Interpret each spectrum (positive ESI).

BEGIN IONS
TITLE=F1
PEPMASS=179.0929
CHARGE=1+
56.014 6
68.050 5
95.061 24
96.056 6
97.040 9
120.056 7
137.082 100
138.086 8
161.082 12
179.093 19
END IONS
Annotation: Ion formula C8H11N4O+; adduct and structure open. Retention 466 s.
Fragment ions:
- 56.014 = C2H2NO+
- 68.050 = C4H6N+
- 95.061 = C5H7N2+
- 96.056 = C4H6N3+
- 97.040 = C4H5N2O+
- 120.056 = C6H6N3+
- 137.082 = C6H9N4+
- 161.082 = C8H9N4+
- 179.093 = C8H11N4O+ (precursor)

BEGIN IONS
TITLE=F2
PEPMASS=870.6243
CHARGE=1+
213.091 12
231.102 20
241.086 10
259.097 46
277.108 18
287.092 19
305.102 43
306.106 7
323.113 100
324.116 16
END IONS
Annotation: No annotation. Retention 486 s.

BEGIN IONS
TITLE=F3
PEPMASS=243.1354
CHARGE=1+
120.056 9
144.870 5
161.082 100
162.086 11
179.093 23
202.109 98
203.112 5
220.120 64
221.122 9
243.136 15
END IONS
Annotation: Ion formula C12H15N6+; adduct and structure open. Another ion of the same compound would help confirm this. Retention 468 s.
Fragment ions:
- 120.056 = C6H6N3+
- 161.082 = C8H9N4+
- 202.109 = C10H12N5+
- 243.136 = C12H15N6+ (precursor)

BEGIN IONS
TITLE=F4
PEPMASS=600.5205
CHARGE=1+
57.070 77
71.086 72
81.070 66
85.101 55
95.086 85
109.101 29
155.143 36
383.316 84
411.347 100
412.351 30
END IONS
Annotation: [M+NH4]+ of TG 32:0, C35H66O6 (rule-based lipid annotation). Retention 471 s.
Fragment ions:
- 57.070 = C4H9+
- 71.086 = C5H11+
- 81.070 = C6H9+
- 85.101 = C6H13+
- 95.086 = C7H11+
- 109.101 = C8H13+
- 155.143 = C10H19O+
- 383.316 = C23H43O4+
- 411.347 = C25H47O4+

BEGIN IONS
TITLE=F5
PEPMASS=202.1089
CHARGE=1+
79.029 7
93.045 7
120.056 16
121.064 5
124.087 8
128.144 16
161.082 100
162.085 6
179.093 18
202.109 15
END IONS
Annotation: Ion formula C10H12N5+; adduct and structure open. Retention 449 s.
Fragment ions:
- 79.029 = C4H3N2+
- 93.045 = C5H5N2+
- 120.056 = C6H6N3+
- 124.087 = C6H10N3+
- 161.082 = C8H9N4+
- 202.109 = C10H12N5+ (precursor)

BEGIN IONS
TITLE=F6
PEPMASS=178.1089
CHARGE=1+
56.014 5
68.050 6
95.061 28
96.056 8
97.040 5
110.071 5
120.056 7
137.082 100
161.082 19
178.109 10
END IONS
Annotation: Ion formula C8H12N5+; adduct and structure open. Retention 474 s.
Fragment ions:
- 68.050 = C4H6N+
- 95.061 = C5H7N2+
- 96.056 = C4H6N3+
- 110.071 = C5H8N3+
- 120.056 = C6H6N3+
- 137.082 = C6H9N4+
- 161.082 = C8H9N4+
- 178.109 = C8H12N5+ (precursor)

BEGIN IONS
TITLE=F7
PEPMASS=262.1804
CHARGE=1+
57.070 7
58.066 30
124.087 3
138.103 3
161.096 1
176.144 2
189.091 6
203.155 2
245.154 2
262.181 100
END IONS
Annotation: Ion formula C16H24NO2+; adduct and structure open. Retention 487 s.
Fragment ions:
- 57.070 = C4H9+
- 58.066 = C3H8N+
- 161.096 = C11H13O+
- 176.144 = C12H18N+
- 189.091 = C12H13O2+
- 245.154 = C16H21O2+
- 262.181 = C16H24NO2+ (precursor)

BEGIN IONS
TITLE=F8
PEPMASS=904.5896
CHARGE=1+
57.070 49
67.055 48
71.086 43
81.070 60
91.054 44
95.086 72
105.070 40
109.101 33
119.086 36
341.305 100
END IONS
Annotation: [M+NH4]+ of PI 38:4, C47H83O13P. Retention 493 s.
Fragment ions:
- 57.070 = C4H9+
- 67.055 = C5H7+
- 71.086 = C5H11+
- 81.070 = C6H9+
- 91.054 = C7H7+
- 95.086 = C7H11+
- 105.070 = C8H9+
- 109.101 = C8H13+
- 119.086 = C9H11+
- 341.305 = C21H41O3+

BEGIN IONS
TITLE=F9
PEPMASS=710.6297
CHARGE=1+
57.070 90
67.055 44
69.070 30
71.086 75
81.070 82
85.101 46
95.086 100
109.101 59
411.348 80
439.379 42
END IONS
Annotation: Lipid: TG 40:1 (C43H80O6, [M+NH4]+). Retention 452 s.
Fragment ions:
- 57.070 = C4H9+
- 67.055 = C5H7+
- 69.070 = C5H9+
- 71.086 = C5H11+
- 81.070 = C6H9+
- 85.101 = C6H13+
- 95.086 = C7H11+
- 109.101 = C8H13+
- 411.348 = C25H47O4+
- 439.379 = C27H51O4+

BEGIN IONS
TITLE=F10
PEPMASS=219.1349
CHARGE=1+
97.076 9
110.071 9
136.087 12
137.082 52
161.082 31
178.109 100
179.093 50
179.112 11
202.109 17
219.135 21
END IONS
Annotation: Ion formula C10H15N6+; adduct and structure open. Retention 470 s.
Fragment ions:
- 97.076 = C5H9N2+
- 110.071 = C5H8N3+
- 136.087 = C7H10N3+
- 137.082 = C6H9N4+
- 161.082 = C8H9N4+
- 178.109 = C8H12N5+
- 202.109 = C10H12N5+
- 219.135 = C10H15N6+ (precursor)

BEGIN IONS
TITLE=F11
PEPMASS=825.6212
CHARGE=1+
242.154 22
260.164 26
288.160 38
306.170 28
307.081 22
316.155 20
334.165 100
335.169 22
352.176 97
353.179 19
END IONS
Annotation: Unassigned. Retention 461 s.

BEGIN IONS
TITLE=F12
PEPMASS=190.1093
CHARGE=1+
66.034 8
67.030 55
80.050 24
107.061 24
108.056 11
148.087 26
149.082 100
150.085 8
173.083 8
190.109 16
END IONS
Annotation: Ion formula C9H12N5+; adduct and structure open. Retention 479 s.
Fragment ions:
- 66.034 = C4H4N+
- 67.030 = C3H3N2+
- 80.050 = C5H6N+
- 107.061 = C6H7N2+
- 108.056 = C5H6N3+
- 148.087 = C8H10N3+
- 149.082 = C7H9N4+
- 173.083 = C9H9N4+
- 190.109 = C9H12N5+ (precursor)

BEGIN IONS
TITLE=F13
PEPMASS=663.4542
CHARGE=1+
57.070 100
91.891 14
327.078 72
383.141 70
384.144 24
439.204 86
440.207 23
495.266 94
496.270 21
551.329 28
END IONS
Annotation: No confident match or formula. Retention 464 s.

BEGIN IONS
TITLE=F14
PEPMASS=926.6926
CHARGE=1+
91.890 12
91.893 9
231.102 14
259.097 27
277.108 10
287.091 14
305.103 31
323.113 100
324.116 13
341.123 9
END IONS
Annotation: Not annotated. Retention 451 s.

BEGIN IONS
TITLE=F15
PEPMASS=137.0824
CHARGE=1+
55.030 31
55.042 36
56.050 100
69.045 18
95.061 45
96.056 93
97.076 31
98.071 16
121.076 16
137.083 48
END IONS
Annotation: Ion formula C6H9N4+; adduct and structure open. Retention 486 s.
Fragment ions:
- 55.030 = C2H3N2+
- 56.050 = C3H6N+
- 69.045 = C3H5N2+
- 95.061 = C5H7N2+
- 96.056 = C4H6N3+
- 97.076 = C5H9N2+
- 98.071 = C4H8N3+
- 137.083 = C6H9N4+ (precursor)

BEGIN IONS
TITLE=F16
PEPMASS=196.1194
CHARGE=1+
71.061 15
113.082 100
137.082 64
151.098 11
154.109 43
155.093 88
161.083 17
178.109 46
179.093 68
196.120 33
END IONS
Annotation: Ion formula C8H14N5O+; adduct and structure open. Retention 466 s.
Fragment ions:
- 71.061 = C3H7N2+
- 113.082 = C4H9N4+
- 137.082 = C6H9N4+
- 151.098 = C7H11N4+
- 154.109 = C6H12N5+
- 155.093 = C6H11N4O+
- 161.083 = C8H9N4+
- 178.109 = C8H12N5+
- 179.093 = C8H11N4O+
- 196.120 = C8H14N5O+ (precursor)

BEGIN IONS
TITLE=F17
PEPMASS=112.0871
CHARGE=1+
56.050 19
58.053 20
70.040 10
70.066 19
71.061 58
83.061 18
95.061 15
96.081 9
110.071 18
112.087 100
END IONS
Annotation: Ion formula C5H10N3+; adduct and structure open. Retention 448 s.
Fragment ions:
- 56.050 = C3H6N+
- 70.066 = C4H8N+
- 71.061 = C3H7N2+
- 83.061 = C4H7N2+
- 95.061 = C5H7N2+
- 112.087 = C5H10N3+ (precursor)

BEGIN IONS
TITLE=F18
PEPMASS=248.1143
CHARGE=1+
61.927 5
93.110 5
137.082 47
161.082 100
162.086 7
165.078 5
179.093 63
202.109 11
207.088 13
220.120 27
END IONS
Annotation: Tentative composition C11H14N5O2+. Retention 455 s.
Fragment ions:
- 137.082 = C6H9N4+
- 161.082 = C8H9N4+
- 165.078 = C7H9N4O+
- 179.093 = C8H11N4O+
- 202.109 = C10H12N5+
- 207.088 = C9H11N4O2+
- 220.120 = C10H14N5O+

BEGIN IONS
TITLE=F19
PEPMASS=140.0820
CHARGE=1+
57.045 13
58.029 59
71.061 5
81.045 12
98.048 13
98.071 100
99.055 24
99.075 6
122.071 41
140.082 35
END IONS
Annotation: Ion formula C6H10N3O+; adduct and structure open. Retention 465 s.
Fragment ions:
- 57.045 = C2H5N2+
- 58.029 = C2H4NO+
- 71.061 = C3H7N2+
- 81.045 = C4H5N2+
- 98.071 = C4H8N3+
- 99.055 = C4H7N2O+
- 122.071 = C6H8N3+
- 140.082 = C6H10N3O+ (precursor)

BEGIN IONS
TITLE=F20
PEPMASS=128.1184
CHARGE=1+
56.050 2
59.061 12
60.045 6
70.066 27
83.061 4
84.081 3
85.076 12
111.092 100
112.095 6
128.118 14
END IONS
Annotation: Ion formula C6H14N3+; adduct and structure open. Retention 454 s.
Fragment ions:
- 59.061 = C2H7N2+
- 70.066 = C4H8N+
- 85.076 = C4H9N2+
- 111.092 = C6H11N2+
- 128.118 = C6H14N3+ (precursor)
Candidates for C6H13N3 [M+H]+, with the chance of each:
- 2-(2-methyl-4,5-dihydroimidazol-1-yl)ethanamine, CC1=NCCN1CCN: 0.10
- other: 0.90

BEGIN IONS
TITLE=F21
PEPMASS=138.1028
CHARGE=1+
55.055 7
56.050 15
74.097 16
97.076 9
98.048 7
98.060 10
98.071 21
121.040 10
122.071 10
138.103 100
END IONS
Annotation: Ion formula C7H12N3+; adduct and structure open. Retention 487 s.
Fragment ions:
- 55.055 = C4H7+
- 56.050 = C3H6N+
- 97.076 = C5H9N2+
- 98.071 = C4H8N3+
- 122.071 = C6H8N3+
- 138.103 = C7H12N3+ (precursor)

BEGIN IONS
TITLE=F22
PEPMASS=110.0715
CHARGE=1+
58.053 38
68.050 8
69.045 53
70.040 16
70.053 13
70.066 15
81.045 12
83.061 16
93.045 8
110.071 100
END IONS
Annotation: Ion formula C5H8N3+; adduct and structure open. Retention 465 s.
Fragment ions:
- 68.050 = C4H6N+
- 69.045 = C3H5N2+
- 70.066 = C4H8N+
- 81.045 = C4H5N2+
- 83.061 = C4H7N2+
- 93.045 = C5H5N2+
- 110.071 = C5H8N3+ (precursor)

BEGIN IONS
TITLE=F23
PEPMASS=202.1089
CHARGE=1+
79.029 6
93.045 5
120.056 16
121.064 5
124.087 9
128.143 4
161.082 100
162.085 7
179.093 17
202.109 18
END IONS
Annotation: Ion formula C10H12N5+; adduct and structure open. Retention 481 s.
Fragment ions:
- 79.029 = C4H3N2+
- 93.045 = C5H5N2+
- 120.056 = C6H6N3+
- 124.087 = C6H10N3+
- 161.082 = C8H9N4+
- 202.109 = C10H12N5+ (precursor)

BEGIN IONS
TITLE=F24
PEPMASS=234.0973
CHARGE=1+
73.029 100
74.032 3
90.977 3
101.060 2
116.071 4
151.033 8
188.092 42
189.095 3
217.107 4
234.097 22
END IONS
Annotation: Ion formula C9H16NO6+; adduct and structure open. Class: Carboxylic acids and derivatives. Retention 493 s.
Fragment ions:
- 73.029 = C3H5O2+
- 116.071 = C5H10NO2+
- 188.092 = C8H14NO4+
- 234.097 = C9H16NO6+ (precursor)
Candidates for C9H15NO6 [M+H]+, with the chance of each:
- 2-[bis(2-formyloxyethyl)amino]ethyl formate, O=COCCN(CCOC=O)CCOC=O: 0.42
- 3-[bis(2-formyloxyethyl)amino]propanoic acid, O=COCCN(CCOC=O)CCC(=O)O: 0.05
- 3-[bis(2-carboxyethyl)amino]propanoic acid, O=C(O)CCN(CCC(=O)O)CCC(=O)O: 0.04
- other: 0.49

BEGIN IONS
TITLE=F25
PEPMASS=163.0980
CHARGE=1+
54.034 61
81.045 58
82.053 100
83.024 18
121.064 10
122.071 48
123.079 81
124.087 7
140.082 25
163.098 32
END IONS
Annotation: Ion formula C8H11N4+; adduct and structure open. Retention 462 s.
Fragment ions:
- 54.034 = C3H4N+
- 81.045 = C4H5N2+
- 122.071 = C6H8N3+
- 123.079 = C6H9N3+•
- 124.087 = C6H10N3+
- 163.098 = C8H11N4+ (precursor)

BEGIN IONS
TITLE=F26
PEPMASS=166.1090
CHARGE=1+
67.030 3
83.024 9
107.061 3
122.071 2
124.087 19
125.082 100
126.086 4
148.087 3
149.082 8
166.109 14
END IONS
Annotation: Ion formula C7H12N5+; adduct and structure open. Retention 476 s.
Fragment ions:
- 124.087 = C6H10N3+
- 125.082 = C5H9N4+
- 149.082 = C7H9N4+
- 166.109 = C7H12N5+ (precursor)

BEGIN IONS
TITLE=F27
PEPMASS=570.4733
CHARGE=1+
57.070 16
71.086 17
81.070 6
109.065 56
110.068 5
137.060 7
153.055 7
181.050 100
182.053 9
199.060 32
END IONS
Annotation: C33H64NO6+; most likely C33H60O6 as [M+NH4]+. No structure assigned. Retention 492 s.
Fragment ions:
- 57.070 = C4H9+
- 71.086 = C5H11+
- 81.070 = C6H9+
- 109.065 = C7H9O+
- 137.060 = C8H9O2+
- 153.055 = C8H9O3+
- 181.050 = C9H9O4+
- 199.060 = C9H11O5+
Candidates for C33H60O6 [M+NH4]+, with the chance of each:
- tris(2-ethylhexyl) cyclohexane-1,2,4-tricarboxylate, CCCCC(CC)COC(=O)C1CCC(C(=O)OCC(CC)CCCC)C(C(=O)OCC(CC)CCCC)C1: 0.19
- tris(2-ethylhexyl) cyclohexane-1,2,3-tricarboxylate, CCCCC(CC)COC(=O)C1CCCC(C(=O)OCC(CC)CCCC)C1C(=O)OCC(CC)CCCC: 0.05
- tris(2-ethylhexyl) cyclohexane-1,3,5-tricarboxylate, CCCCC(CC)COC(=O)C1CC(C(=O)OCC(CC)CCCC)CC(C(=O)OCC(CC)CCCC)C1: 0.05
- tris(6-methylheptyl) cyclohexane-1,2,4-tricarboxylate, CC(C)CCCCCOC(=O)C1CCC(C(=O)OCCCCCC(C)C)C(C(=O)OCCCCCC(C)C)C1: 0.04
- trioctyl cyclohexane-1,2,4-tricarboxylate, CCCCCCCCOC(=O)C1CCC(C(=O)OCCCCCCCC)C(C(=O)OCCCCCCCC)C1: 0.04
- other: 0.63

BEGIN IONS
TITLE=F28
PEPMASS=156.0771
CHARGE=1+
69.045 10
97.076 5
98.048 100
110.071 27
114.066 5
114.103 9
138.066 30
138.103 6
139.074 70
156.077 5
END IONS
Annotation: C6H10N3O2+; most likely C6H9N3O2 as [M+H]+. No structure assigned. Retention 479 s.
Fragment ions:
- 69.045 = C3H5N2+
- 97.076 = C5H9N2+
- 110.071 = C5H8N3+
- 114.066 = C4H8N3O+
- 138.066 = C6H8N3O+
- 139.074 = C6H9N3O+•
- 156.077 = C6H10N3O2+ (precursor)

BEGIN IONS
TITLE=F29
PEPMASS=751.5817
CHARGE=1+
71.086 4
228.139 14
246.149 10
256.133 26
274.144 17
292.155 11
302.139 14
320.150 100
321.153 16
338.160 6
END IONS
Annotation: No annotation. Retention 470 s.

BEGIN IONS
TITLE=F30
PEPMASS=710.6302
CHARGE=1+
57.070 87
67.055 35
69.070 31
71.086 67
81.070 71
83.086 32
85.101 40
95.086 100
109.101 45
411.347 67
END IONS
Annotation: Level 3: TG 40:1 | C43H80O6 | [M+NH4]+. Retention 484 s.
Fragment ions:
- 57.070 = C4H9+
- 67.055 = C5H7+
- 69.070 = C5H9+
- 71.086 = C5H11+
- 81.070 = C6H9+
- 83.086 = C6H11+
- 85.101 = C6H13+
- 95.086 = C7H11+
- 109.101 = C8H13+
- 411.347 = C25H47O4+

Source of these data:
Sample origin: Mus musculus
MS platform: Q Exactive
Sample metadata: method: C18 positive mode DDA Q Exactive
Study: Maternal Infant Mouse Antibiotics
